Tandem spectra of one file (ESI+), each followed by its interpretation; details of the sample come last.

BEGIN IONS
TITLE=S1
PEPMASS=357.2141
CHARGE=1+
84.0808 18 C5H10N+
129.1019 100 C6H13N2O+
130.1058 8
139.0879 6
222.1239 5 C11H16N3O2+
223.1121 5
240.1345 21 C11H18N3O3+
258.1447 7 C11H20N3O4+
357.2170 9 C16H29N4O5+ (precursor)
END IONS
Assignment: The ion is C16H29N4O5+. (p = 0.97). It comes off at 47 s.
Structure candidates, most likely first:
- Glu-Lys-Val, CC(C)C(NC(=O)C(CCCCN)NC(=O)C(N)CCC(=O)O)C(=O)O as [M+H-H2O]+, p=17%
- CC(C)C(NC(=O)C(CCCCN)NC(=O)C1CCC(=O)N1)C(=O)O as [M+H]+ (in silico), p=11%
- other, p=72%

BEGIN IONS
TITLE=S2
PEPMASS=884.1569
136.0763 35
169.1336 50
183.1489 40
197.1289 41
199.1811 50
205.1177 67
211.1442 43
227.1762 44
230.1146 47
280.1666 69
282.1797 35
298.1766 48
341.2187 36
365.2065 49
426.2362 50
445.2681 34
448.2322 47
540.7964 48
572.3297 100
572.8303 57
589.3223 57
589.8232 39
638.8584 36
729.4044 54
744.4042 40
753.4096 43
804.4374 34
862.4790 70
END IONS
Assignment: No annotation. It comes off at 229 s.

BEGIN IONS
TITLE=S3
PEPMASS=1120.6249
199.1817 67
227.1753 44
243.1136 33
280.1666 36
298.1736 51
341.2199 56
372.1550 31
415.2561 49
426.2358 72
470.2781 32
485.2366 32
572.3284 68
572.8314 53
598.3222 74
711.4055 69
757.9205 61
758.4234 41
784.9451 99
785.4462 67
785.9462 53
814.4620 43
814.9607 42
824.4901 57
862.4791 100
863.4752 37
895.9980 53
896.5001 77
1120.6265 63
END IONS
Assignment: Unknown. It comes off at 249 s.

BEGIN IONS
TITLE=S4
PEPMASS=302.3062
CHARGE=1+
88.0762 8
106.0864 6
284.2956 17 C18H38NO+
285.3003 4
302.3061 100 C18H40NO2+ (precursor)
END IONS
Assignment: The ion is C18H40NO2+. Class: Fatty Acyls. (p = 1.00). It comes off at 354 s.

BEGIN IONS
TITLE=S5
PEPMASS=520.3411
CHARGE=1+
104.1065 20 C5H14NO+
124.9990 7 C2H6O4P+
184.0735 100 C5H15NO4P+
185.0775 5
520.3390 17 C26H51NO7P+ (precursor)
END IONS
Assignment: [M+H]+ of LPC 18:2, C26H50NO7P (rule-based lipid annotation). It comes off at 380 s.

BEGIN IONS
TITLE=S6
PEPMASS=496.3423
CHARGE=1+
104.1072 19 C5H14NO+
124.9998 6 C2H6O4P+
184.0735 100 C5H15NO4P+
185.0774 7
258.1108 5 C8H21NO6P+
313.2738 7 C19H37O3+
478.3295 4 C24H49NO6P+
496.3412 27 C24H51NO7P+ (precursor)
END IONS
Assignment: lysophosphatidylcholine; LPC 16:0; C24H50NO7P; [M+H]+. The spectrum gives chain length, not branching or attachment site. It comes off at 390 s.

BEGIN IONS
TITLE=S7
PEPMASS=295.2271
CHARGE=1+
79.0543 21 C6H7+
81.0333 11 C5H5O+
81.0698 13 C6H9+
91.0549 28 C7H7+
93.0702 49 C7H9+
95.0487 18 C6H7O+
95.0864 25 C7H11+
97.0646 18 C6H9O+
99.0797 17 C6H11O+
105.0445 12
105.0703 25 C8H9+
107.0494 10 C7H7O+
107.0849 24 C8H11+
109.0993 28
119.0853 18 C9H11+
121.1016 17 C9H13+
123.0790 10
127.1127 11
131.0843 10
133.1012 26 C10H13+
135.1185 33
151.1117 100 C10H15O+
153.1284 23
161.1321 20 C12H17+
163.1114 14 C11H15O+
179.1430 42 C12H19O+
180.1467 11
277.2173 18
END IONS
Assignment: Likely formula C18H30O3 ([M+H]+, ion C18H31O3+). (p = 0.72). It comes off at 404 s.

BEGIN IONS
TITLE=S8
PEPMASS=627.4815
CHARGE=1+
322.2265 15
322.7291 7
325.2355 100 C17H34NaO4+
326.2389 19
END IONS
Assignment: The ion is C34H68NaO8+. Class: Glycerolipids. (p = 0.99). It comes off at 434 s.

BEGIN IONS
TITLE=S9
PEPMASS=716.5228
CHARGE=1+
184.0738 34 C5H15NO4P+
239.2398 4
263.2362 5 C18H31O+
282.2760 6
306.2835 4
337.2773 7
575.5032 100 C37H67O4+
576.5076 41
577.5146 20
578.5242 7
END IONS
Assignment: The ion is C39H75NO8P+. Class: Glycerophospholipids. (p = 1.00). It comes off at 538 s.

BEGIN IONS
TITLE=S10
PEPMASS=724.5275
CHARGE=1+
119.0853 5 C9H11+
121.1018 4 C9H13+
133.1011 5 C10H13+
161.1331 5 C12H17+
184.0734 69 C5H15NO4P+
203.1797 11 C15H23+
266.2854 6
269.2273 7
279.2704 14
361.2737 100 C23H37O3+
362.2772 25
364.2606 15 C18H39NO4P+
365.2630 5
542.4866 6
583.5111 9
584.5130 8
666.4824 8
END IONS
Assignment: The ion is C41H75NO7P+. Class: Glycerophospholipids. (p = 0.99). It comes off at 544 s.

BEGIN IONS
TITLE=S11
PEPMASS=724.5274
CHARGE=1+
119.0867 4
184.0736 47 C5H15NO4P+
203.1805 8
266.2827 7
269.2302 6
279.2685 11 C19H35O+
361.2742 100 C23H37O3+
362.2770 30
363.2812 7
364.2619 28 C18H39NO4P+
365.2644 5
438.2988 5 C21H45NO6P+
542.4963 5
583.5063 11 C39H67O3+
666.4841 5 C38H69NO6P+
END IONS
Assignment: The ion is C41H75NO7P+. Class: Glycerophospholipids. (p = 0.99). It comes off at 545 s.

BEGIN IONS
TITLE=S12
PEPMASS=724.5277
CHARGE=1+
95.0849 5 C7H11+
119.0858 6 C9H11+
121.1005 6 C9H13+
133.1019 6 C10H13+
184.0733 30 C5H15NO4P+
203.1802 11 C15H23+
266.2848 10 C18H36N+
269.2250 4
279.2667 14
361.2744 100 C23H37O3+
362.2780 26
364.2641 19 C25H34NO+
365.2615 5
583.5079 13 C39H67O3+
584.5129 6
END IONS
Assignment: The ion is C41H75NO7P+. Class: Glycerophospholipids. (p = 1.00). It comes off at 552 s.

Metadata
Source: Homo sapiens
Instrument: maXis
Study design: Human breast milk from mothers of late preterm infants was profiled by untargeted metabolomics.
Preparation in this study: Milk extracted with ethanol; C18 reversed-phase UPLC on a Bruker maXis Impact, positive mode LC-MS/MS.
Run details: material: breast milk; extract: ethanol; clinical group: healthy; method: C18 RP-UPLC, positive mode, Bruker maXis Impact
